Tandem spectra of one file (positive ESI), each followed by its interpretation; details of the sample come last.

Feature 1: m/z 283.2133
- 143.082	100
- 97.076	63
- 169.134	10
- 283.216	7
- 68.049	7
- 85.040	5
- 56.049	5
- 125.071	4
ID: Level 4: C14H26N4O2 | [M+H]+. Retention 4.5 min.

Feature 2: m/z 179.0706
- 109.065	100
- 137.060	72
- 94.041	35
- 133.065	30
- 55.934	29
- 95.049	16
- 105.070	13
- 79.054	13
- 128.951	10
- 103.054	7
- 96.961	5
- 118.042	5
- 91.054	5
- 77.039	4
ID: The ion is C10H11O3+. Possibly formed in the source. Retention 4.4 min.

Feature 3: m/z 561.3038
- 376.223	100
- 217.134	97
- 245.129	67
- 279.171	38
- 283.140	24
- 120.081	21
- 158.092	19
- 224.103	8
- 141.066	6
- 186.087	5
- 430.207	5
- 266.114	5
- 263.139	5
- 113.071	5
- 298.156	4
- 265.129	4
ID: Likely formula C27H40N6O7 ([M+H]+, ion C27H41N6O7+). Retention 4.6 min.

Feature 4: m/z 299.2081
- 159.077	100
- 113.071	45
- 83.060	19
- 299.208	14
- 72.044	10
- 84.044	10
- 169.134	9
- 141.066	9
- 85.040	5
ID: Tentative composition C14H27N4O3+. Retention 4.4 min.

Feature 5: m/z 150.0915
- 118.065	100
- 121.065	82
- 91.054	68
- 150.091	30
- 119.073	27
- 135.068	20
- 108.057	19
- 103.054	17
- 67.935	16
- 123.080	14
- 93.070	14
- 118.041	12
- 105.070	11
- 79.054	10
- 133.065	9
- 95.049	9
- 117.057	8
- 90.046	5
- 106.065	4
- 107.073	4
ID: The ion is C9H12NO+. Possibly formed in the source. Retention 4.5 min.

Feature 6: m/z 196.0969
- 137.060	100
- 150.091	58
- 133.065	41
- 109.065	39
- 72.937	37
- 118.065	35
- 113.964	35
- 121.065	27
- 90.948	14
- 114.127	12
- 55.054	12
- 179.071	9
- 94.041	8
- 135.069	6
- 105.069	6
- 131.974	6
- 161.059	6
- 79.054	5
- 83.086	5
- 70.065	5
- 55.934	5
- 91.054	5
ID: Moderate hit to 2-amino-3-(4-methoxyphenyl)propanoic acid, COc1ccc(CC(N)C(=O)O)cc1; C10H13NO3 as [M+H]+. The formula is firmer than the structure. Retention 4.5 min.

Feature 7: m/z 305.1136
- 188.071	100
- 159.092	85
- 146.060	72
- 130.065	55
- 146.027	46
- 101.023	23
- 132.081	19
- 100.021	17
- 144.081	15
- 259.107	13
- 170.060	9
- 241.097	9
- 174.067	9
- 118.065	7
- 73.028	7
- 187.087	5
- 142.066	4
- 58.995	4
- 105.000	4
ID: Level 3: C15H16N2O5 | [M+H]+ | 2-(3-carboxypropanoylamino)-3-indol-3-ylpropanoic acid or isomer | C(CC(=O)O)C(=O)NC(Cc1c[nH]c2ccccc12)C(=O)O. Retention 4.5 min.

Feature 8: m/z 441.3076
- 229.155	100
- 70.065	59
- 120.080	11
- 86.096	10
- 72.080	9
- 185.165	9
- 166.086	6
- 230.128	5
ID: Likely formula C22H40N4O5 ([M+H]+, ion C22H41N4O5+). Retention 4.5 min.

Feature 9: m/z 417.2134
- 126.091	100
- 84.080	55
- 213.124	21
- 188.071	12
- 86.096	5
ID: Likely formula C21H28N4O5 ([M+H]+, ion C21H29N4O5+). Class: Carboxylic acids and derivatives. Retention 4.5 min.
Candidates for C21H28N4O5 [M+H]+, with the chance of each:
- CC(=O)NCCCCC(NC(C)=O)C(=O)NC(Cc1c[nH]c2ccccc12)C(=O)O (in silico) (0.17)
- something else (0.83)

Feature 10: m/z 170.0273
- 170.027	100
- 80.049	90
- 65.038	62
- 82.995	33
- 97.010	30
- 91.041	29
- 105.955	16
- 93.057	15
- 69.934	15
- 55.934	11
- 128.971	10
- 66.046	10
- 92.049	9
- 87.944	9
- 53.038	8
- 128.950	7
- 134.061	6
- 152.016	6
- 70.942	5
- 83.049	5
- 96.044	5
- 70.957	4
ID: Likely formula C7H7NO2S ([M+H]+, ion C7H8NO2S+). Retention 4.6 min.

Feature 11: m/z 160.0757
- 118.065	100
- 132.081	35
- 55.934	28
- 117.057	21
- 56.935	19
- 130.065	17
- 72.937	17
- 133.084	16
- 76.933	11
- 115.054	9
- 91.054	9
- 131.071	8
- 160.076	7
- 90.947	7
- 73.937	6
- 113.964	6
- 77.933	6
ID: The ion is C10H10NO+. Possibly formed in the source. Retention 4.5 min.

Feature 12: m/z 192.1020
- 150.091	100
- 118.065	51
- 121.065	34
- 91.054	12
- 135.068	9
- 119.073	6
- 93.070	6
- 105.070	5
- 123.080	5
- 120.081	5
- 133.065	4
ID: The ion is C11H14NO2+. Retention 4.5 min.

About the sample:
Organism: Amycolatopsis japonicum
MS platform: Orbitrap ID-X
Preparation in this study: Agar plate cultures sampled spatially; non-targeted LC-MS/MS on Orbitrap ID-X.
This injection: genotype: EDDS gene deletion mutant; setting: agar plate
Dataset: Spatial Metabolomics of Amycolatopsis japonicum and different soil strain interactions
